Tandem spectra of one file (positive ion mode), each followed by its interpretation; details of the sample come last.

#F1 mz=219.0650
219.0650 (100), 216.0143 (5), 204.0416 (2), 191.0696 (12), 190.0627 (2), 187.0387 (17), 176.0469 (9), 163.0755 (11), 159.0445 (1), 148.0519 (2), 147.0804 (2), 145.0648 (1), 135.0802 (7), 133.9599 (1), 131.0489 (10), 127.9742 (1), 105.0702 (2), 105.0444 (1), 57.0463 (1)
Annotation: The ion is C12H11O4+. Confidence 1.00. tR 4.7 min.
Annotated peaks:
- 219.0650: C12H11O4+ (precursor)
- 204.0416: C11H8O4+•
- 191.0696: C11H11O3+ (loss of CO)
- 190.0627: C11H10O3+•
- 187.0387: C11H7O3+ (loss of CH4O)
- 176.0469: C10H8O3+•
- 163.0755: C10H11O2+ (loss of C2O2)
- 159.0445: C10H7O2+ (loss of C2H4O2)
- 148.0519: C9H8O2+•
- 147.0804: C10H11O+ (loss of C2O3)
- 145.0648: C10H9O+ (loss of C2H2O3)
- 135.0802: C9H11O+ (loss of C3O3)
- 131.0489: C9H7O+ (loss of C3H4O3)
- 105.0702: C8H9+ (loss of C4H2O4)

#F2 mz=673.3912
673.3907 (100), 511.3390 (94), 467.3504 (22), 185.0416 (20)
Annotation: Likely formula C36H58O10 ([M+Na]+, ion C36H58NaO10+). Confidence 0.97. tR 5.3 min.
Chance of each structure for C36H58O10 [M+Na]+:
- Pedunculoside, CC1CCC2(C(=O)OC3OC(CO)C(O)C(O)C3O)CCC3(C)C(=CCC4C5(C)CCC(O)C(C)(CO)C5CCC43C)C2C1(C)O: 7%
- CC1C(CO)CCC2(C(=O)OC3OC(CO)C(O)C(O)C3O)CCC3(C)C(=CCC4C5(C)CC(O)C(O)C(C)(C)C5CCC43C)C12: 4%
- Rosamultin, CC1CCC2(C(=O)OC3OC(CO)C(O)C(O)C3O)CCC3(C)C(=CCC4C5(C)CC(O)C(O)C(C)(C)C5CCC43C)C2C1(C)O: 3%
- something else: 86%
Annotated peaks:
- 673.3907: C36H58NaO10+ (precursor)
- 511.3390: C30H48NaO5+ (loss of C6H10O5)
- 185.0416: C6H10NaO5+

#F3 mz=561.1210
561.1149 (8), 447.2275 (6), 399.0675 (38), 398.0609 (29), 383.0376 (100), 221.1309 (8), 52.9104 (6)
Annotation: Likely formula C24H26O14 ([M+Na]+, ion C24H26NaO14+). Confidence 0.96. tR 2.8 min.
Annotated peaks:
- 561.1149: C24H26NaO14+ (precursor)
- 399.0675: C18H16NaO9+ (loss of C6H10O5)
- 398.0609: C18H15NaO9+•
- 383.0376: C17H12NaO9+ (loss of C7H14O5)

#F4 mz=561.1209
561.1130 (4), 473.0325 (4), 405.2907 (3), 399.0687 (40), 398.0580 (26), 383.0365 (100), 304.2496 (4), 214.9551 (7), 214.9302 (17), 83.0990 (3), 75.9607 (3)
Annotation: Unassigned. tR 2.7 min.

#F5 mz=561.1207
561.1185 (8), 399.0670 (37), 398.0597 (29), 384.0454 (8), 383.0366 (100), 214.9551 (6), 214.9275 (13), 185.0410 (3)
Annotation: Likely formula C24H26O14 ([M+Na]+, ion C24H26NaO14+). Confidence 0.95. tR 2.7 min.
Annotated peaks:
- 561.1185: C24H26NaO14+ (precursor)
- 398.0597: C18H15NaO9+•
- 383.0366: C17H12NaO9+ (loss of C7H14O5)

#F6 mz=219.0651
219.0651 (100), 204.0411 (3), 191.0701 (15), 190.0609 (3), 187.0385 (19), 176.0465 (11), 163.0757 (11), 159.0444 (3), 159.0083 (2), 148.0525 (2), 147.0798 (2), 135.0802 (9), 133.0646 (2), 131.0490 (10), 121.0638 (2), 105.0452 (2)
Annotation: The ion is C12H11O4+. Confidence 1.00. tR 4.7 min.
Annotated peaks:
- 219.0651: C12H11O4+ (precursor)
- 204.0411: C11H8O4+•
- 191.0701: C11H11O3+ (loss of CO)
- 187.0385: C11H7O3+ (loss of CH4O)
- 176.0465: C10H8O3+•
- 163.0757: C10H11O2+ (loss of C2O2)
- 159.0444: C10H7O2+ (loss of C2H4O2)
- 147.0798: C10H11O+ (loss of C2O3)
- 135.0802: C9H11O+ (loss of C3O3)
- 133.0646: C9H9O+ (loss of C3H2O3)
- 131.0490: C9H7O+ (loss of C3H4O3)
- 121.0638: C8H9O+ (loss of C4H2O3)

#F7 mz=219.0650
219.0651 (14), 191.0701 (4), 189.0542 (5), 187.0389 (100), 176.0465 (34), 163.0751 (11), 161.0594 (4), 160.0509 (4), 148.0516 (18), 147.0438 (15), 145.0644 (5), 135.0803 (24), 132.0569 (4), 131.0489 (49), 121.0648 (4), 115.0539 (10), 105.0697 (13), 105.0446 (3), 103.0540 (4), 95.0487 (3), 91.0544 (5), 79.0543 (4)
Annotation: The ion is C12H11O4+. Confidence 1.00. tR 4.7 min.
Annotated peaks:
- 219.0651: C12H11O4+ (precursor)
- 191.0701: C11H11O3+ (loss of CO)
- 189.0542: C11H9O3+ (loss of CH2O)
- 187.0389: C11H7O3+ (loss of CH4O)
- 176.0465: C10H8O3+•
- 163.0751: C10H11O2+ (loss of C2O2)
- 148.0516: C9H8O2+•
- 147.0438: C9H7O2+ (loss of C3H4O2)
- 145.0644: C10H9O+ (loss of C2H2O3)
- 135.0803: C9H11O+ (loss of C3O3)
- 131.0489: C9H7O+ (loss of C3H4O3)
- 121.0648: C8H9O+ (loss of C4H2O3)
- 115.0539: C9H7+ (loss of C3H4O4)
- 105.0697: C8H9+ (loss of C4H2O4)
- 91.0544: C7H7+ (loss of C5H4O4)

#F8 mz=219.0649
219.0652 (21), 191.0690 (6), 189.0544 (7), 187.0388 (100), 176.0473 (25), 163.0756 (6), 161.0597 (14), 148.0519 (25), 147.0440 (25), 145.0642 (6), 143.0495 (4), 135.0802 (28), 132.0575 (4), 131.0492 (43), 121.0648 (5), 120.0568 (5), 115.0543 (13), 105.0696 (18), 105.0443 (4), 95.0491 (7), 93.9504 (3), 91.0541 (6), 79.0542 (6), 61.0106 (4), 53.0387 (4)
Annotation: Likely formula C12H10O4 ([M+H]+, ion C12H11O4+). Confidence 0.91. tR 4.7 min.
Chance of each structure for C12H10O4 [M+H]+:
- 9-methoxy-4,9-dihydrofuro[3,2-g]chromen-7-one, COC1c2occc2Cc2ccc(=O)oc21: 9%
- 4-methoxy-9,9a-dihydrofuro[3,2-g]chromen-7-one, COC1=C2C=COC2Cc2oc(=O)ccc21: 4%
- something else: 87%
Annotated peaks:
- 219.0652: C12H11O4+ (precursor)
- 189.0544: C11H9O3+ (loss of CH2O)
- 187.0388: C11H7O3+ (loss of CH4O)
- 176.0473: C10H8O3+•
- 163.0756: C10H11O2+ (loss of C2O2)
- 161.0597: C10H9O2+ (loss of C2H2O2)
- 148.0519: C9H8O2+•
- 147.0440: C9H7O2+ (loss of C3H4O2)
- 145.0642: C10H9O+ (loss of C2H2O3)
- 143.0495: C10H7O+ (loss of C2H4O3)
- 135.0802: C9H11O+ (loss of C3O3)
- 131.0492: C9H7O+ (loss of C3H4O3)
- 121.0648: C8H9O+ (loss of C4H2O3)
- 115.0543: C9H7+ (loss of C3H4O4)
- 105.0696: C8H9+ (loss of C4H2O4)
- 95.0491: C6H7O+ (loss of C6H4O3)
- 91.0541: C7H7+ (loss of C5H4O4)
- 79.0542: C6H7+ (loss of C6H4O4)
- 53.0387: C4H5+ (loss of C8H6O4)

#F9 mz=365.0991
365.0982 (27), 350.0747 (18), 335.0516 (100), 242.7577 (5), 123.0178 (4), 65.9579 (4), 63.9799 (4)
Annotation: Likely formula C19H18O6 ([M+Na]+, ion C19H18NaO6+). Confidence 0.96. tR 5.8 min.
Chance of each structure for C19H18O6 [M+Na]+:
- Scutellarein tetramethyl ether, COc1ccc(-c2cc(=O)c3c(OC)c(OC)c(OC)cc3o2)cc1: 35%
- COc1cc(O)c2c(=O)c(OC)c(-c3ccc(C)c(OC)c3)oc2c1: 5%
- 6-Demethoxytangeretin, COc1ccc(-c2cc(=O)c3c(OC)cc(OC)c(OC)c3o2)cc1: 5%
- something else: 55%
Annotated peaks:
- 365.0982: C19H18NaO6+ (precursor)
- 335.0516: C17H12NaO6+ (loss of C2H6)

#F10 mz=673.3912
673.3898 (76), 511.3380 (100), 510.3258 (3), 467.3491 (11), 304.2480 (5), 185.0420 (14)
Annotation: Likely formula C36H58O10 ([M+Na]+, ion C36H58NaO10+). Confidence 0.97. tR 5.3 min.
Chance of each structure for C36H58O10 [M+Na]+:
- Pedunculoside, CC1CCC2(C(=O)OC3OC(CO)C(O)C(O)C3O)CCC3(C)C(=CCC4C5(C)CCC(O)C(C)(CO)C5CCC43C)C2C1(C)O: 7%
- CC1C(CO)CCC2(C(=O)OC3OC(CO)C(O)C(O)C3O)CCC3(C)C(=CCC4C5(C)CC(O)C(O)C(C)(C)C5CCC43C)C12: 4%
- Rosamultin, CC1CCC2(C(=O)OC3OC(CO)C(O)C(O)C3O)CCC3(C)C(=CCC4C5(C)CC(O)C(O)C(C)(C)C5CCC43C)C2C1(C)O: 3%
- something else: 86%
Annotated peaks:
- 673.3898: C36H58NaO10+ (precursor)
- 511.3380: C30H48NaO5+ (loss of C6H10O5)
- 467.3491: C29H48NaO3+
- 185.0420: C6H10NaO5+

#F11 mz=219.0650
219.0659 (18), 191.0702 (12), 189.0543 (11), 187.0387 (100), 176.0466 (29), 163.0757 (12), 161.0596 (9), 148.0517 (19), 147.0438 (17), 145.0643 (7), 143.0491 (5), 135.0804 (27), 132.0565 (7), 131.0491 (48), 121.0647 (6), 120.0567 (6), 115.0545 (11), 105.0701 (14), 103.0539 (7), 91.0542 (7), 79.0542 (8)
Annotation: The ion is C12H11O4+. Confidence 1.00. tR 4.7 min.
Annotated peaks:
- 219.0659: C12H11O4+ (precursor)
- 191.0702: C11H11O3+ (loss of CO)
- 189.0543: C11H9O3+ (loss of CH2O)
- 187.0387: C11H7O3+ (loss of CH4O)
- 176.0466: C10H8O3+•
- 163.0757: C10H11O2+ (loss of C2O2)
- 161.0596: C10H9O2+ (loss of C2H2O2)
- 148.0517: C9H8O2+•
- 147.0438: C9H7O2+ (loss of C3H4O2)
- 145.0643: C10H9O+ (loss of C2H2O3)
- 143.0491: C10H7O+ (loss of C2H4O3)
- 135.0804: C9H11O+ (loss of C3O3)
- 131.0491: C9H7O+ (loss of C3H4O3)
- 121.0647: C8H9O+ (loss of C4H2O3)
- 115.0545: C9H7+ (loss of C3H4O4)
- 105.0701: C8H9+ (loss of C4H2O4)
- 103.0539: C8H7+ (loss of C4H4O4)
- 91.0542: C7H7+ (loss of C5H4O4)
- 79.0542: C6H7+ (loss of C6H4O4)

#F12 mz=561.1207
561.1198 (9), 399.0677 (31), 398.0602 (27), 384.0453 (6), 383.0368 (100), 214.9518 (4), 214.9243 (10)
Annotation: Likely formula C24H26O14 ([M+Na]+, ion C24H26NaO14+). Confidence 0.95. tR 2.7 min.
Annotated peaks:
- 561.1198: C24H26NaO14+ (precursor)
- 399.0677: C18H16NaO9+ (loss of C6H10O5)
- 398.0602: C18H15NaO9+•
- 383.0368: C17H12NaO9+ (loss of C7H14O5)

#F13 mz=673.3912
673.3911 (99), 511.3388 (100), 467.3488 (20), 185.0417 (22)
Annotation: Likely formula C36H58O10 ([M+Na]+, ion C36H58NaO10+). Confidence 0.98. tR 5.3 min.
Chance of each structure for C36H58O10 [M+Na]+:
- Pedunculoside, CC1CCC2(C(=O)OC3OC(CO)C(O)C(O)C3O)CCC3(C)C(=CCC4C5(C)CCC(O)C(C)(CO)C5CCC43C)C2C1(C)O: 7%
- CC1C(CO)CCC2(C(=O)OC3OC(CO)C(O)C(O)C3O)CCC3(C)C(=CCC4C5(C)CC(O)C(O)C(C)(C)C5CCC43C)C12: 4%
- Rosamultin, CC1CCC2(C(=O)OC3OC(CO)C(O)C(O)C3O)CCC3(C)C(=CCC4C5(C)CC(O)C(O)C(C)(C)C5CCC43C)C2C1(C)O: 3%
- something else: 86%
Annotated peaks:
- 673.3911: C36H58NaO10+ (precursor)
- 511.3388: C30H48NaO5+ (loss of C6H10O5)
- 467.3488: C29H48NaO3+
- 185.0417: C6H10NaO5+

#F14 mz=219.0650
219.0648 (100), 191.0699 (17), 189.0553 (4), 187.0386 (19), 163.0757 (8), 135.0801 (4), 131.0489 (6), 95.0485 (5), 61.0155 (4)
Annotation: The ion is C12H11O4+. Confidence 0.99. tR 4.7 min.
Annotated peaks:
- 219.0648: C12H11O4+ (precursor)
- 191.0699: C11H11O3+ (loss of CO)
- 189.0553: C11H9O3+ (loss of CH2O)
- 187.0386: C11H7O3+ (loss of CH4O)
- 163.0757: C10H11O2+ (loss of C2O2)
- 135.0801: C9H11O+ (loss of C3O3)
- 131.0489: C9H7O+ (loss of C3H4O3)
- 95.0485: C6H7O+ (loss of C6H4O3)

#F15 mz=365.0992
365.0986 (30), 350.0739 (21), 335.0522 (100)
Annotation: Likely formula C19H18O6 ([M+Na]+, ion C19H18NaO6+). Confidence 0.96. tR 5.7 min.
Chance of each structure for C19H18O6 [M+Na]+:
- Scutellarein tetramethyl ether, COc1ccc(-c2cc(=O)c3c(OC)c(OC)c(OC)cc3o2)cc1: 35%
- COc1cc(O)c2c(=O)c(OC)c(-c3ccc(C)c(OC)c3)oc2c1: 6%
- 6-Demethoxytangeretin, COc1ccc(-c2cc(=O)c3c(OC)cc(OC)c(OC)c3o2)cc1: 4%
- something else: 55%
Annotated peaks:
- 365.0986: C19H18NaO6+ (precursor)
- 335.0522: C17H12NaO6+ (loss of C2H6)

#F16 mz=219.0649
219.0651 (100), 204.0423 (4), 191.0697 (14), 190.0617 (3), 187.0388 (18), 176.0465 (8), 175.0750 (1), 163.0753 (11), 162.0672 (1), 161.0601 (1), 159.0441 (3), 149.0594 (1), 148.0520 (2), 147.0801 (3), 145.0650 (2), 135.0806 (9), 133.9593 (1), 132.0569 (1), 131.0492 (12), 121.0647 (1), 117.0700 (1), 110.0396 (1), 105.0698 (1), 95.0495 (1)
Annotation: The ion is C12H11O4+. Confidence 1.00. tR 4.7 min.
Annotated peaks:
- 219.0651: C12H11O4+ (precursor)
- 204.0423: C11H8O4+•
- 191.0697: C11H11O3+ (loss of CO)
- 190.0617: C11H10O3+•
- 187.0388: C11H7O3+ (loss of CH4O)
- 176.0465: C10H8O3+•
- 175.0750: C11H11O2+ (loss of CO2)
- 163.0753: C10H11O2+ (loss of C2O2)
- 161.0601: C10H9O2+ (loss of C2H2O2)
- 159.0441: C10H7O2+ (loss of C2H4O2)
- 148.0520: C9H8O2+•
- 147.0801: C10H11O+ (loss of C2O3)
- 145.0650: C10H9O+ (loss of C2H2O3)
- 135.0806: C9H11O+ (loss of C3O3)
- 131.0492: C9H7O+ (loss of C3H4O3)
- 121.0647: C8H9O+ (loss of C4H2O3)
- 117.0700: C9H9+ (loss of C3H2O4)
- 105.0698: C8H9+ (loss of C4H2O4)
- 95.0495: C6H7O+ (loss of C6H4O3)

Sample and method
Preparation in this study: LC-accurate mass MS/MS in positive ESI mode with a PFP column; mixtures of compound standards.
Material: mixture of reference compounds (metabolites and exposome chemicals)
Run type: standard
Method: positive ESI, PFP column
Dataset: 2022 CASMI Contest - Raw Data
Keywords: CASMI Metabolomics
